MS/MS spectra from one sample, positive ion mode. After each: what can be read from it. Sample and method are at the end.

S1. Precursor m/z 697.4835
(81.0387,6),
(95.0544,6),
(109.0735,13),
(123.0917,7),
(135.0913,5),
(149.1074,10),
(154.9878,9),
(161.1094,8),
(163.1284,6),
(245.2124,7) C14H29O3+,
(263.2209,28) C14H31O4+,
(264.2261,8),
(337.2606,21),
(575.5042,8) C37H67O4+,
(597.4847,9) C39H65O4+ (H5O4P lost),
(598.4759,7),
(599.5059,100) C39H67O4+ (H3PO4 lost),
(600.5041,50),
(601.5068,6),
(622.0297,11),
(638.4416,7),
(695.4990,6)
-> Likely formula C39H69O8P ([M+H]+, ion C39H70O8P+). Class: Glycerophospholipids. Confidence 0.90. Retention 400 s.

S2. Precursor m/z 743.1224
(105.0416,22),
(122.0702,18),
(622.0276,100),
(623.0281,11),
(624.0327,6),
(644.0120,4) C16H12F2N7O19+ (C6H13N lost)
-> Ion C22H25F2N8O19+; neutral C22H24F2N8O19, RDBE 14; structure open. Retention 593 s.

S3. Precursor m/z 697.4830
(79.0237,5),
(95.0558,5),
(105.0419,6),
(109.0740,8),
(121.0740,5),
(122.0696,9),
(123.0901,13),
(133.0764,7),
(135.0912,5),
(154.9859,7),
(245.2099,10) C14H29O3+,
(263.2212,12) C14H31O4+,
(337.2585,13),
(575.4985,13),
(596.4703,5),
(597.4879,16) C39H65O4+ (H5O4P lost),
(598.4961,6),
(599.5032,100) C39H67O4+ (H3PO4 lost),
(600.5070,48),
(601.5118,14),
(622.0328,11),
(695.4644,8)
-> Likely formula C39H69O8P ([M+H]+, ion C39H70O8P+). Class: Glycerophospholipids. Confidence 0.91. Retention 404 s.

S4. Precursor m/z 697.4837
(88.0811,9),
(93.0418,7),
(95.0553,7),
(123.0894,5),
(127.0885,4),
(133.0753,5),
(163.1232,7),
(175.1223,4),
(245.2101,6) C14H29O3+,
(263.2231,17) C14H31O4+,
(264.2239,5),
(319.2523,5),
(337.2629,34),
(338.2672,5),
(509.4571,4),
(575.4970,12),
(597.4773,5),
(598.4865,4),
(599.5012,100) C39H67O4+ (H3PO4 lost),
(600.5059,43),
(601.5093,6),
(622.0228,5)
-> Likely formula C39H69O8P ([M+H]+, ion C39H70O8P+). Class: Glycerophospholipids. Confidence 0.91. Retention 390 s.

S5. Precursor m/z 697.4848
(81.0396,10),
(83.0540,5),
(88.0815,8),
(95.0562,6),
(109.0736,11),
(137.1073,6),
(149.1103,5),
(151.1226,5),
(161.1141,5),
(163.1250,6),
(263.2214,15) C14H31O4+,
(264.2242,7),
(337.2643,14),
(575.5033,6) C37H67O4+,
(576.5056,5),
(597.4839,8),
(598.4853,5),
(599.5032,100) C39H67O4+ (H3PO4 lost),
(600.5045,44),
(601.5054,12),
(602.5216,5),
(622.0267,5)
-> Likely formula C39H69O8P ([M+H]+, ion C39H70O8P+). Class: Glycerophospholipids. Confidence 0.92. Retention 398 s.

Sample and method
Source given for the study: Several mushrooms species
Instrument: impact HD
Run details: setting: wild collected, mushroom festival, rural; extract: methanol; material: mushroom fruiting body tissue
Study: Mount Pisgah Mushrooms 2019 Samples
